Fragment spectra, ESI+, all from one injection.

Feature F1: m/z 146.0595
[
76.0238[63]
89.0383[531] = C7H5+
90.0521[53]
91.0536[670] = C7H7+
92.0400[53]
103.0550[72] = C8H7+
115.0544[605]
116.0689[52]
117.0573[1000]
118.0622[303]
129.0537[69]
142.0621[235]
143.0703[181]
]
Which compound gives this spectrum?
Ion formula C9H8NO+; adduct and structure open. Likely class: Indoles and derivatives. (p = 1.00). RT 2.2 min.

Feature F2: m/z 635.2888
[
86.0951[255] = C5H12N+
120.0664[252] = C4H10NO3+
201.1238[210] = C9H17N2O3+
213.0882[252]
215.1387[423] = C10H19N2O3+
228.0983[235] = C9H14N3O4+
231.0980[401]
243.1385[263]
246.1142[251] = C14H16NO3+
256.0932[1000] = C10H14N3O5+
274.1033[507] = C10H16N3O6+
385.1365[597]
386.1373[210]
403.1477[328]
]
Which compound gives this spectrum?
Ion C25H43N6O13+, likely [M+H]+ of C25H42N6O13; structure open. Likely class: Polypeptides. (p = 0.91). RT 2.7 min.

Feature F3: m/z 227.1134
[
81.8899[50]
82.0579[50]
83.0601[247] = C4H7N2+
88.0387[42] = C3H6NO2+
93.0436[567] = C5H5N2+
94.0520[45]
110.0719[1000] = C5H8N3+
111.0769[68]
121.0430[52]
175.0607[47] = C8H7N4O+
176.0495[44]
208.1514[52]
213.0878[47]
]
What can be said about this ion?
Ion C9H15N4O3+, likely [M+H]+ of C9H14N4O3; structure open. Likely class: Carboxylic acids and derivatives. (p = 0.94). RT 2.9 min.
Ranked candidates for C9H14N4O3 [M+H]+: CC(NC(=O)C(N)Cc1cnc[nH]1)C(=O)O, p=0.12; Alanylhistidine, CC(N)C(=O)NC(Cc1cnc[nH]1)C(=O)O, p=0.03; other, p=0.85

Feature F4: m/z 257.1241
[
83.0613[235] = C4H7N2+
93.0450[244] = C5H5N2+
95.0613[117] = C5H7N2+
110.0740[1000]
111.0671[119] = C4H7N4+
117.0540[73] = C5H9O3+
123.0450[62] = C7H7O2+
129.1033[66] = C6H13N2O+
130.0888[66]
136.0890[57]
149.0564[57] = C4H9N2O4+
151.0678[52]
157.0935[54]
222.9984[51]
]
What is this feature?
Ion C10H17N4O4+, likely [M+H]+ of C10H16N4O4; structure open. Likely class: Carboxylic acids and derivatives. (p = 0.97). RT 2.9 min.
Ranked candidates for C10H16N4O4 [M+H]+: Histidylthreonine, CC(O)C(NC(=O)C(N)Cc1c[nH]cn1)C(=O)O, p=0.25; Thr-His, CC(O)C(N)C(=O)NC(Cc1cnc[nH]1)C(=O)O, p=0.05; other, p=0.70

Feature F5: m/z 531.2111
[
136.0765[1000] = C8H10NO+
137.0770[71]
165.0533[65] = C9H9O3+
169.0612[48] = C7H9N2O3+
182.0797[179] = C9H12NO3+
185.0947[57] = C13H13O+
187.1085[52] = C8H15N2O3+
193.0991[88]
202.0887[67]
215.1409[52]
239.1041[90]
265.1170[194]
293.1120[65]
350.1317[53]
]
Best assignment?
Ion C25H31N4O9+, likely [M+H]+ of C25H30N4O9; structure open. Likely class: Polypeptides. (p = 0.95). RT 3.3 min.
Ranked candidates for C25H30N4O9 [M+H]+: NC(Cc1ccc(O)cc1)C(=O)NC(CCC(=O)O)C(=O)NCC(=O)NC(Cc1ccc(O)cc1)C(=O)O (in silico), p=0.21; other, p=0.79

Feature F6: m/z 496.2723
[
126.0214[1000] = C2H8NO3S+
133.1009[141] = C10H13+
145.0994[132] = C11H13+
147.1145[148]
157.1015[116] = C12H13+
159.1152[234] = C12H15+
175.1108[130] = C12H15O+
199.1471[181] = C15H19+
208.0632[292] = C7H14NO4S+
211.1464[146] = C16H19+
213.1614[137] = C16H21+
335.2360[185]
337.2511[141] = C24H33O+
353.2442[117] = C24H33O2+
]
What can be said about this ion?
Ion formula C26H42NO6S+; adduct and structure open. Likely class: Steroids and steroid derivatives. (p = 0.97). RT 4.3 min.
Ranked candidates: CC(C=CC(=O)NCCS(=O)(=O)O)C1CCC2C3C(O)C(O)C4CC(O)CCC4(C)C3CCC12C as [M+H-H2O]+, p=0.06; CC(CCC(=O)NCCS(=O)(=O)O)C1CCC2C3CCC4CC(=O)CCC4(C)C3=CC(O)C12C as [M+H]+ (in silico), p=0.04; other, p=0.90

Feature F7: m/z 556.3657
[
86.0985[108]
166.0838[59]
171.1117[50] = C8H15N2O2+
183.1472[59]
187.1423[1000]
188.1424[56] = C13H18N+
211.1447[70] = C11H19N2O2+
215.1388[344] = C10H19N2O3+
216.1441[49]
229.1540[903] = C11H21N2O3+
230.1575[195]
342.2346[86]
462.2733[60]
554.2458[242]
]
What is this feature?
Ion C27H50N5O7+, likely [M+H]+ of C27H49N5O7; structure open. Likely class: Polypeptides. (p = 0.94). RT 4.4 min.

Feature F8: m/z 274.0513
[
97.0115[65] = C5H5S+
115.0523[219] = C9H7+
153.0553[67] = C8H9O3+
154.0635[153] = C11H8N+
159.0242[160]
166.0618[158]
167.0706[179]
182.0577[659] = C12H8NO+
183.0645[67]
184.0742[126] = C12H10NO+
194.0581[247] = C13H8NO+
200.0487[90]
228.0459[1000] = C13H10NOS+
229.0481[187]
]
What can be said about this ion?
Ion formula C14H12NO3S+; adduct and structure open. (p = 0.99). RT 5.1 min.

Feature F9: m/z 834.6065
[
129.1006[65]
169.1287[65]
186.1224[206]
214.1175[115]
245.1312[108] = C19H17+
345.1549[71] = C16H25O8+
355.2624[731] = C24H35O2+
356.2647[251]
373.2733[1000] = C24H37O3+
374.2767[289]
391.2809[125] = C24H39O4+
426.3196[557]
427.3172[118] = C28H43O3+
817.5710[64]
]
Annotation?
Ion formula C48H84NO10+; adduct and structure open. Likely class: Steroids and steroid derivatives. (p = 0.97). RT 5.4 min.

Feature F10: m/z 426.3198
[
107.0832[154]
145.0994[294] = C11H13+
159.1148[172] = C12H15+
185.1316[189] = C14H17+
187.1087[109]
199.1487[115] = C15H19+
213.1646[194] = C16H21+
227.1782[184] = C17H23+
245.1529[131]
247.1660[115]
254.2029[111]
259.1680[133]
355.2611[1000] = C24H35O2+
356.2635[321]
]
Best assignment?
[M+NH4]+ of C24H40O5: cholic acid, CC(CCC(=O)O)C1CCC2C3C(O)CC4CC(O)CCC4(C)C3CC(O)C12C, or an isomer much like it. Likely class: Steroids and steroid derivatives. (p = 0.93). RT 5.4 min.
Ranked candidates for C24H40O5 [M+NH4]+: cholic acid, CC(CCC(=O)O)C1CCC2C3C(O)CC4CC(O)CCC4(C)C3CC(O)C12C, p=0.42; Muricholic acid, CC(CCC(=O)O)C1CCC2C3C(O)C(O)C4CC(O)CCC4(C)C3CCC12C, p=0.10; CC(CCC(=O)O)C1C(O)CC2C3C(O)CC4CCCCC4(C)C3CC(O)C21C, p=0.07; CC(CCC(=O)O)C1CC(O)C2C3CCC4CC(O)CCC4(C)C3C(O)CC12C, p=0.05; 1,3,12-Trihydroxycholan-24-oic acid, CC(CCC(=O)O)C1CCC2C3CCC4CC(O)CC(O)C4(C)C3CC(O)C12C, p=0.04; other, p=0.32

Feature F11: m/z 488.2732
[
86.0957[453] = C5H12N+
91.0528[73] = C7H7+
110.0667[24]
116.0701[1000] = C5H10NO2+
117.0741[83]
120.0800[42] = C8H10N+
164.0766[33]
204.1439[50]
232.1420[172]
]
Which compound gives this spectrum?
Ion formula C26H38N3O6+; adduct and structure open. Likely class: Carboxylic acids and derivatives. (p = 0.96). RT 5.7 min.

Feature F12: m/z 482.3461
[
126.0237[143]
145.1024[221] = C11H13+
147.1167[260] = C11H15+
157.1017[132] = C12H13+
159.1178[275] = C12H15+
213.1639[289] = C16H21+
253.1939[497] = C19H25+
255.2020[164]
281.2287[182]
295.2411[136]
383.2882[146]
411.2889[1000] = C27H39O3+
412.2959[333]
429.2906[166]
]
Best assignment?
Ion C27H48NO6+, likely [M+NH4]+ of C27H44O6; structure open. Likely class: Steroids and steroid derivatives. (p = 0.94). RT 5.7 min.

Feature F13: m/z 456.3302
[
85.0283[1000] = C4H5O2+
95.0848[84] = C7H11+
107.0842[128] = C8H11+
109.1000[97] = C8H13+
121.1002[370] = C9H13+
133.1017[168] = C10H13+
135.1159[411] = C10H15+
144.1004[204] = C7H14NO2+
145.1015[102]
147.1152[89] = C11H15+
149.1325[144] = C11H17+
259.2042[143]
277.2146[322] = C18H29O2+
456.3295[384] = C25H46NO6+ precursor
]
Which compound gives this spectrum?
Ion formula C25H46NO6+; adduct and structure open. (p = 0.93). RT 5.9 min.

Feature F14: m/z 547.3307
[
102.0545[272] = C4H8NO2+
106.0498[220] = C3H8NO3+
129.0646[158] = C5H9N2O2+
147.0763[373] = C5H11N2O3+
157.0612[507] = C6H9N2O3+
175.0717[1000] = C6H11N2O4+
186.0854[191] = C7H12N3O3+
193.0801[887] = C6H13N2O5+
211.2045[745] = C14H27O+
240.2303[220] = C15H30NO+
244.0936[750]
268.2272[519] = C16H30NO2+
337.2450[269]
396.2831[218] = C21H38N3O4+
]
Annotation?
Ion C25H47N4O9+, likely [M+H]+ of C25H46N4O9; structure open. Likely class: Polypeptides. (p = 0.96). RT 5.9 min.
Ranked candidates for C25H46N4O9 [M+H]+: CCCCCCCCCCCCCC(=O)NCC(=O)NC(CO)C(=O)NC(CO)C(=O)NC(CO)C(=O)O (in silico), p=0.16; other, p=0.84

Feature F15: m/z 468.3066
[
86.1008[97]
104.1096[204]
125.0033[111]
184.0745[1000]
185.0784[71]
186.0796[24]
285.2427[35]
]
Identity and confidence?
Ion formula C22H47NO7P+; adduct and structure open. Likely class: Glycerophospholipids. (p = 1.00). RT 6.1 min.

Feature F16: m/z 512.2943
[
88.0405[43] = C3H6NO2+
98.9830[143] = H4O4P+
106.0500[92] = C3H8NO3+
151.1487[46] = C11H19+
155.0074[133]
173.0146[57]
184.0706[344]
253.2528[63] = C17H33O+
327.2865[1000] = C20H39O3+
328.2905[197]
329.2902[45]
339.2832[88]
340.2884[90]
341.2840[81]
]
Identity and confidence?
Ion formula C23H47NO9P+; adduct and structure open. Likely class: Glycerophospholipids. (p = 1.00). RT 6.8 min.

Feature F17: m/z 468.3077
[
95.0850[57] = C7H11+
98.9826[56] = H4O4P+
109.0997[35]
124.0169[22]
155.0092[53] = C3H8O5P+
173.0226[31]
253.2519[30]
271.2621[27]
293.3032[24]
296.2943[238] = C19H38NO+
297.2971[40]
327.2889[1000] = C20H39O3+
328.2902[238]
329.2944[31]
]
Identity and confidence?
Ion formula C22H47NO7P+; adduct and structure open. Likely class: Glycerophospholipids. (p = 1.00). RT 6.9 min.

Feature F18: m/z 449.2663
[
93.0689[47] = C7H9+
95.0843[147] = C7H11+
107.0877[42]
109.1021[61] = C8H13+
113.0001[1000] = CH6O4P+
119.0861[47] = C9H11+
121.0959[54]
133.1049[42]
149.1315[37]
169.0270[732]
187.0315[55]
280.3000[39]
337.2740[224] = C21H37O3+
338.2772[64]
]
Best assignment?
Ion C22H42O7P+, likely [M+H]+ of C22H41O7P; structure open. Likely class: Glycerophospholipids. (p = 0.91). RT 7.0 min.
Ranked candidates for C22H41O7P [M+H]+: CCCCCC=CCC=CCCCCCCCC(=O)OCC(O)COP(=O)(O)OC, p=0.48; CCCCCC=CCC=CCCCCCCCC(=O)OC(CO)COP(=O)(O)OC (in silico), p=0.05; other, p=0.47

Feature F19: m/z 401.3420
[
81.0741[56]
109.0690[72]
137.0591[1000] = C8H9O2+
138.0655[186]
139.0638[61]
145.1015[49] = C11H13+
149.0974[78] = C10H13O+
151.0742[86] = C9H11O2+
161.1266[69]
163.0765[77] = C10H11O2+
177.0879[336]
177.1610[50]
191.1054[125] = C12H15O2+
294.2838[88]
]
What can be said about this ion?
Ion formula C27H45O2+; adduct and structure open. Likely class: Prenol lipids. (p = 0.99). RT 7.2 min.
Ranked candidates for C27H44O2 [M+H]+: CC(=CCCC1(C)CCc2cc(O)cc(C)c2O1)CCCC(C)CCCC(C)C, p=0.30; other, p=0.70

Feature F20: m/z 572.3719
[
79.0551[67] = C6H7+
81.0701[54] = C6H9+
86.0969[114] = C5H12N+
104.1086[776] = C5H14NO+
105.0983[62]
146.9827[315]
151.1166[54]
367.2713[62]
367.3136[239]
368.3169[56]
513.2919[1000] = C25H47NaO7P+
513.3993[55]
514.2988[245]
515.3006[136]
]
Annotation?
Ion C28H56NNaO7P+, likely [M+Na]+ of C28H56NO7P; structure open. Likely class: Glycerophospholipids. (p = 0.95). RT 7.5 min.

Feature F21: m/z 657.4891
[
105.0695[751] = C8H9+
107.0846[610] = C8H11+
119.0848[671] = C9H11+
121.1015[689] = C9H13+
131.0862[965] = C10H11+
133.1020[1000] = C10H13+
135.1171[629] = C10H15+
145.1009[994] = C11H13+
147.1185[975] = C11H15+
161.1312[710] = C12H17+
171.1173[625] = C13H15+
173.1322[717] = C13H17+
185.1347[693]
329.2484[906] = C22H33O2+
]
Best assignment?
Ion formula C44H65O4+; adduct and structure open. Likely class: Fatty Acyls. (p = 0.95). RT 8.1 min.

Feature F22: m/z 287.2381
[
91.0510[107]
103.0545[117] = C8H7+
105.0701[1000] = C8H9+
116.0637[163]
117.0687[205] = C9H9+
128.0581[108]
129.0720[174]
131.0831[212]
142.0771[130]
143.0831[208]
145.1041[84]
156.0806[121]
157.1075[97]
175.1101[74] = C12H15O+
]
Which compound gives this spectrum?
Ion formula C20H31O+; adduct and structure open. (p = 0.97). RT 8.2 min.

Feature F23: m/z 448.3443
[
91.0530[31]
95.0524[29]
119.0491[172] = C8H7O+
120.0520[26]
123.0470[141]
132.1030[32]
136.0768[1000] = C8H10NO+
137.0814[80]
147.0452[74] = C9H7O2+
165.0556[559] = C9H9O3+
166.0616[98]
182.0825[270] = C9H12NO3+
183.0859[45]
253.1945[25]
]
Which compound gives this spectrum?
Ion formula C27H46NO4+; adduct and structure open. Likely class: Carboxylic acids and derivatives. (p = 1.00). RT 8.4 min.

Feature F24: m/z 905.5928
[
113.0007[35]
169.0276[1000]
171.0313[55]
187.0423[85]
267.2729[37]
305.9830[52]
341.3068[795] = C21H41O3+
342.3106[177]
435.2896[573]
436.2868[152]
483.3340[44]
497.2668[48]
546.3539[44]
627.5345[96]
]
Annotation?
Ion formula C44H91O14P2+; adduct and structure open. (p = 0.92). RT 8.5 min.

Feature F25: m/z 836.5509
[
81.0992[61]
184.0764[1000] = C12H10NO+
257.1375[61] = C13H21O5+
335.1449[62]
335.2643[262]
336.2634[63] = C17H39NO3P+
337.2735[288] = C21H37O3+
338.2752[95]
339.2939[151]
385.2715[461]
386.2845[115]
550.3342[65]
651.5393[63]
655.5593[88]
]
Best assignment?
[M+H]+ of PS 40:6, C46H78NO10P. (p = 0.92). RT 9.5 min.

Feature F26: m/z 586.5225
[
164.9211[37]
176.0694[21]
211.2128[22]
252.2668[112] = C17H34N+
264.2701[1000] = C18H34N+
265.2147[28]
265.2709[214]
266.2747[55]
270.1631[23]
282.2795[168] = C18H36NO+
283.2773[22]
305.1296[21]
]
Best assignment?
Ion C38H68NO3+, likely [M+H]+ of C38H67NO3; structure open. Likely class: Sphingolipids. (p = 0.99). RT 10.8 min.

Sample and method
Sample origin: Mus musculus
MS platform: maXis
Preparation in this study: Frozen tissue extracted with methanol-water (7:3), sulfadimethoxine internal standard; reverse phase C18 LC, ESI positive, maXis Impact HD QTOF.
Run details: method: C18 reverse phase, ESI positive, maXis Impact HD; treatment: gavage of phenylalanocholic, leucocholic and tyrosocholic acid mix; extract: methanol-water (7:3); background: antibiotic treated (ampicillin, vancomycin, neomycin, metronidazole); material: jejunum; health: healthy
Title: Antibiotic Mice All Tissue
Repository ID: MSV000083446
